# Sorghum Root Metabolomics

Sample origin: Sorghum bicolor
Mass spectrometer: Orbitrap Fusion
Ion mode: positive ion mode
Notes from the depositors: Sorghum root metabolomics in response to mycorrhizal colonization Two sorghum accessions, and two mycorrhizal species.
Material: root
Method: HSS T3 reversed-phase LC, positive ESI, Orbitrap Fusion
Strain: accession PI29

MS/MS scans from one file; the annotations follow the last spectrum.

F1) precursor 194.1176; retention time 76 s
82.933; 4% / 107.049; 28% = C7H7O+ (loss of C4H9NO) / 118.954; 6% / 135.044; 100% = C8H7O2+ (loss of C3H9N) / 147.956; 5% / 194.117; 5% = precursor
F2) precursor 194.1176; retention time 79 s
82.933; 6% / 107.049; 22% = C7H7O+ (loss of C4H9NO) / 118.953; 12% / 135.044; 100% = C8H7O2+ (loss of C3H9N) / 142.978; 7%
F3) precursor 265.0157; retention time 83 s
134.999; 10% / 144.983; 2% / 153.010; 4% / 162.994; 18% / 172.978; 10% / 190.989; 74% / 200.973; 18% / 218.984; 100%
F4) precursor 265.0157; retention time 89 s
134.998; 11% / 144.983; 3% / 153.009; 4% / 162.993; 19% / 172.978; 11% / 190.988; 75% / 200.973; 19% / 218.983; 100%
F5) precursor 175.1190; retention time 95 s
84.080; 6% = C5H10N+ (loss of CH5N3O2) / 88.075; 6% = C4H10NO+ (loss of C2H5N3O) / 97.076; 6% = C5H9N2+ (loss of CH6N2O2) / 98.060; 11% = C5H8NO+ (loss of CH7N3O) / 112.086; 27% = C5H10N3+ (loss of CH5NO2) / 114.102; 2% / 115.086; 4% / 116.070; 99% = C5H10NO2+ (*CCCC(N)C(=O)O) / 130.097; 100% = C5H12N3O+ (loss of CH3NO) / 158.092; 9% = C6H12N3O2+ (loss of NH3) / 175.119; 6% = precursor
F6) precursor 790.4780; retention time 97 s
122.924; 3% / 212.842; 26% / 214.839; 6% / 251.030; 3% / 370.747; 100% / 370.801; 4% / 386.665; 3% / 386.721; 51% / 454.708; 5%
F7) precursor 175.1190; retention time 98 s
84.080; 8% = C5H10N+ (loss of CH5N3O2) / 88.075; 7% = C4H10NO+ (loss of C2H5N3O) / 97.075; 6% = C5H9N2+ (loss of CH6N2O2) / 98.059; 7% = C5H8NO+ (loss of CH7N3O) / 112.086; 24% = C5H10N3+ (loss of CH5NO2) / 113.071; 2% / 115.086; 5% = C5H11N2O+ (loss of CH4N2O) / 116.070; 100% = C5H10NO2+ (*CCCC(N)C(=O)O) / 130.097; 91% = C5H12N3O+ (loss of CH3NO) / 158.092; 8% = C6H12N3O2+ (loss of NH3) / 175.118; 4% = precursor
F8) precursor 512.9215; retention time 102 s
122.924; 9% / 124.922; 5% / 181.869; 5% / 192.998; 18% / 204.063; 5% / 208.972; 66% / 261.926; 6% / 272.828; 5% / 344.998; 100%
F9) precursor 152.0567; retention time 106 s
105.130; 8% / 109.050; 11% = C4H5N4+ (loss of HNCO) / 110.034; 64% = C4H4N3O+ (loss of CH2N2) / 128.045; 52% / 135.030; 12% = C5H3N4O+ (loss of NH3) / 152.056; 100% = precursor
F10) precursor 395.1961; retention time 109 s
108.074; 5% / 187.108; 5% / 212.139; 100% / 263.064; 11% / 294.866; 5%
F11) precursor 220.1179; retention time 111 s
83.049; 3% / 85.028; 6% / 85.064; 19% = C5H9O+ (loss of C4H9NO4) / 86.096; 4% / 90.054; 100% = C3H8NO2+ (loss of C6H10O3) / 95.049; 17% = C6H7O+ (loss of C3H11NO4) / 96.044; 3% / 96.080; 8% / 98.023; 39% = C4H4NO2+ (loss of C5H14O3) / 100.039; 3% / 102.055; 2% / 103.075; 8% / 110.096; 3% / 112.075; 2% / 113.059; 6% / 115.021; 3% / 116.034; 18% = C4H6NO3+ (loss of C5H12O2) / 124.075; 62% = C7H10NO+ (loss of C2H8O4) / 131.070; 2% / 132.065; 2% / 138.091; 2% / 142.086; 22% = C7H12NO2+ (loss of C2H6O3) / 156.101; 4% / 160.096; 4% / 184.096; 10% = C9H14NO3+ (loss of 2 H2O) / 202.107; 10% = C9H16NO4+ (loss of H2O)
F12) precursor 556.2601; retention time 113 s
85.028; 3% / 86.096; 63% = C5H12N+ / 113.059; 3% / 131.070; 25% = C6H11O3+ / 132.101; 100% = C6H14NO2+ / 145.049; 3% / 165.054; 2%
F13) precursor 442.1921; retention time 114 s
85.028; 13% = C4H5O2+ / 86.096; 4% / 95.049; 4% / 97.028; 5% = C5H5O2+ / 109.028; 3% / 113.059; 16% = C6H9O2+ / 127.038; 10% = C6H7O3+ / 131.070; 100% = C6H11O3+ / 132.102; 6% / 145.049; 12% = C6H9O4+
F14) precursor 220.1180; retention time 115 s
83.049; 3% / 85.028; 7% / 85.064; 26% = C5H9O+ (loss of C4H9NO4) / 86.096; 2% / 90.054; 100% = C3H8NO2+ (loss of C6H10O3) / 95.049; 17% = C6H7O+ (loss of C3H11NO4) / 96.080; 5% / 98.023; 30% = C4H4NO2+ (loss of C5H14O3) / 100.039; 3% / 103.075; 7% / 112.038; 2% / 113.059; 7% / 114.054; 3% / 116.034; 21% = C4H6NO3+ (loss of C5H12O2) / 124.075; 59% = C7H10NO+ (loss of C2H8O4) / 128.016; 7% / 131.070; 3% / 142.086; 22% = C7H12NO2+ (loss of C2H6O3) / 156.011; 2% / 156.047; 3% / 158.026; 3% / 158.063; 3% / 160.096; 3% / 174.112; 4% / 184.096; 10% = C9H14NO3+ (loss of 2 H2O) / 202.016; 7% / 202.107; 10% = C9H16NO4+ (loss of H2O) / 203.061; 2%
F15) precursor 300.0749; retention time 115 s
85.064; 12% = C5H9O+ / 86.096; 34% = C5H12N+ / 87.080; 3% / 90.055; 70% = C3H8NO2+ / 95.049; 19% = C6H7O+ / 96.080; 5% = C6H10N+ / 98.023; 32% = C4H4NO2+ / 99.080; 6% = C6H11O+ / 100.039; 5% = C4H6NO2+ / 103.075; 3% / 112.075; 7% = C6H10NO+ (loss of C3H8O7S) / 113.059; 9% = C6H9O2+ (loss of C3H9NO6S) / 116.034; 35% = C4H6NO3+ (loss of C5H12O5S) / 124.075; 100% = C7H10NO+ (loss of C2H8O7S) / 130.086; 5% = C6H12NO2+ (loss of C3H6O6S) / 131.070; 4% = C6H11O3+ (loss of C3H7NO5S) / 132.101; 5% = C6H14NO2+ (loss of C3H4O6S) / 142.086; 50% = C7H12NO2+ (loss of C2H6O6S) / 156.102; 7% = C8H14NO2+ (loss of CH4O6S) / 160.097; 13% = C7H14NO3+ (loss of C2H4O5S) / 166.086; 9% / 174.112; 4% / 183.032; 4% = C5H11O5S+ (loss of C4H7NO3) / 184.097; 49% / 202.107; 35% = C9H16NO4+ (loss of H2O4S) / 220.118; 9% = C9H18NO5+ (loss of SO3) / 240.054; 7% / 282.065; 5%
F16) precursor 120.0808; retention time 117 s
91.054; 16% = C7H7+ (loss of CH3N) / 93.069; 7% = C7H9+ (loss of HCN) / 95.049; 34% / 102.046; 3% / 103.054; 100% = C8H7+ (loss of NH3) / 105.044; 11% / 118.065; 3% / 120.080; 23% = precursor
F17) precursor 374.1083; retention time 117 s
85.028; 6% = C4H5O2+ / 86.096; 36% = C5H12N+ / 96.044; 9% = C5H6NO+ / 102.055; 22% = C4H8NO2+ / 109.955; 6% / 112.039; 6% = C5H6NO2+ / 116.070; 38% = C5H10NO2+ / 124.039; 100% = C6H6NO2+ / 130.050; 8% = C5H8NO3+ / 145.192; 7% / 151.873; 5% / 180.065; 61% = C9H10NO3+ (loss of C6H10O7) / 198.076; 38% = C9H12NO4+ (loss of C6H8O6) / 227.102; 9% / 320.994; 6%
F18) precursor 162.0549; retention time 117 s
89.038; 11% = C7H5+ (loss of C2H3NO2) / 91.054; 2% / 106.065; 17% = C7H8N+ (loss of C2O2) / 107.049; 16% = C7H7O+ (loss of C2HNO) / 116.049; 32% = C8H6N+ (loss of CH2O2) / 117.057; 4% / 133.052; 4% / 134.060; 35% = C8H8NO+ (loss of CO) / 144.044; 100% = C9H6NO+ (loss of H2O) / 162.055; 55% = precursor
F19) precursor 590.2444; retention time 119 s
120.080; 100% = C8H10N+ / 131.070; 12% = C6H11O3+ / 149.059; 4% = C9H9O2+ / 156.066; 2% / 166.086; 100% = C9H12NO2+ / 427.440; 2%
F20) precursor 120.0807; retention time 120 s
91.054; 16% = C7H7+ (loss of CH3N) / 93.069; 7% = C7H9+ (loss of HCN) / 95.049; 33% / 102.046; 2% / 103.054; 100% = C8H7+ (loss of NH3) / 105.044; 9% / 120.080; 21% = precursor
F21) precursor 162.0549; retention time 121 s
88.021; 3% / 89.038; 12% = C7H5+ (loss of C2H3NO2) / 91.054; 2% / 98.060; 2% / 106.065; 13% = C7H8N+ (loss of C2O2) / 107.049; 15% = C7H7O+ (loss of C2HNO) / 116.049; 33% = C8H6N+ (loss of CH2O2) / 117.057; 2% / 133.052; 4% / 134.060; 29% = C8H8NO+ (loss of CO) / 144.044; 100% = C9H6NO+ (loss of H2O) / 162.055; 60% = precursor
F22) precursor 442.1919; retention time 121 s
85.028; 15% = C4H5O2+ / 95.049; 4% / 97.028; 4% = C5H5O2+ / 113.059; 15% = C6H9O2+ / 127.038; 8% = C6H7O3+ / 131.070; 100% = C6H11O3+ / 145.049; 11% = C6H9O4+

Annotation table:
F1 (194.1176): Ion formula C11H16NO2+; adduct and structure open. Confidence 0.99.
F2 (194.1176): Ion formula C11H16NO2+; adduct and structure open. Confidence 0.99.
F3 (265.0157): No confident match or formula.
F4 (265.0157): Unknown.
F5 (175.1190): Best structure, with high confidence: Arginine, NC(N)=NCCCC(N)C(=O)O (C6H14N4O2, [M+H]+). Likely class: Carboxylic acids and derivatives.
Ranked candidates for C6H14N4O2 [M+H]+: Arginine, NC(N)=NCCCC(N)C(=O)O (0.91); not listed (0.09)
F6 (790.4780): No confident match or formula.
F7 (175.1190): Best structure, with high confidence: Arginine, NC(N)=NCCCC(N)C(=O)O (C6H14N4O2, [M+H]+). Likely class: Carboxylic acids and derivatives.
Ranked candidates for C6H14N4O2 [M+H]+: Arginine, NC(N)=NCCCC(N)C(=O)O (0.91); not listed (0.09)
F8 (512.9215): Unknown.
F9 (152.0567): Ion formula C5H6N5O+; adduct and structure open.
F10 (395.1961): Not annotated.
F11 (220.1179): Level 3: C9H17NO5 | [M+H]+ | pantothenic acid or isomer | CC(C)(CO)C(O)C(=O)NCCC(=O)O. Belongs to Organic oxygen compounds > Organooxygen compounds.
F12 (556.2601): Best ion formula, uncertain: C23H42NO14+.
F13 (442.1921): Ion formula C17H32NO12+; adduct and structure open.
F14 (220.1180): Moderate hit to pantothenic acid, CC(C)(CO)C(O)C(=O)NCCC(=O)O; C9H17NO5 as [M+H]+. The formula is firmer than the structure. Compound class: Organic oxygen compounds / Organooxygen compounds.
F15 (300.0749): C9H18NO8S+; most likely C9H17NO8S as [M+H]+. No structure assigned. Likely class: Carboxylic acids and derivatives. Confidence 0.99.
Ranked candidates for C9H17NO8S [M+H]+: CC(C)(COS(=O)(=O)O)C(O)C(=O)NCCC(=O)O (in silico) (0.14); CC(C)(CO)C(OS(=O)(=O)O)C(=O)NCCC(=O)O (in silico) (0.04); CC(C)(CO)C(O)C(=O)NCCC(=O)OS(=O)(=O)O (0.03); not listed (0.79)
F16 (120.0808): Ion formula C8H10N+; adduct and structure open.
F17 (374.1083): Ion formula C15H20NO10+; adduct and structure open.
F18 (162.0549): C9H8NO2+; most likely C9H7NO2 as [M+H]+. No structure assigned. Likely class: Quinolines and derivatives.
Ranked candidates for C9H7NO2 [M+H]+: Quinoline-4,8-diol, Oc1ccnc2c(O)cccc12 (0.06); quinoline-2,6-diol, Oc1ccc2nc(O)ccc2c1 (0.05); 1,5-isoquinolinediol, O=c1[nH]ccc2c(O)cccc12 (0.04); 4,6-Dihydroxyquinoline, O=c1cc[nH]c2ccc(O)cc12 (0.04); not listed (0.81)
F19 (590.2444): Ion formula C26H40NO14+; adduct and structure open. Likely class: Carboxylic acids and derivatives. Confidence 0.99.
F20 (120.0807): Ion formula C8H10N+; adduct and structure open. Possibly formed in the source.
F21 (162.0549): Ion formula C9H8NO2+; adduct and structure open.
F22 (442.1919): C17H32NO12+; most likely C17H28O12 as [M+NH4]+. No structure assigned. Confidence 0.99.
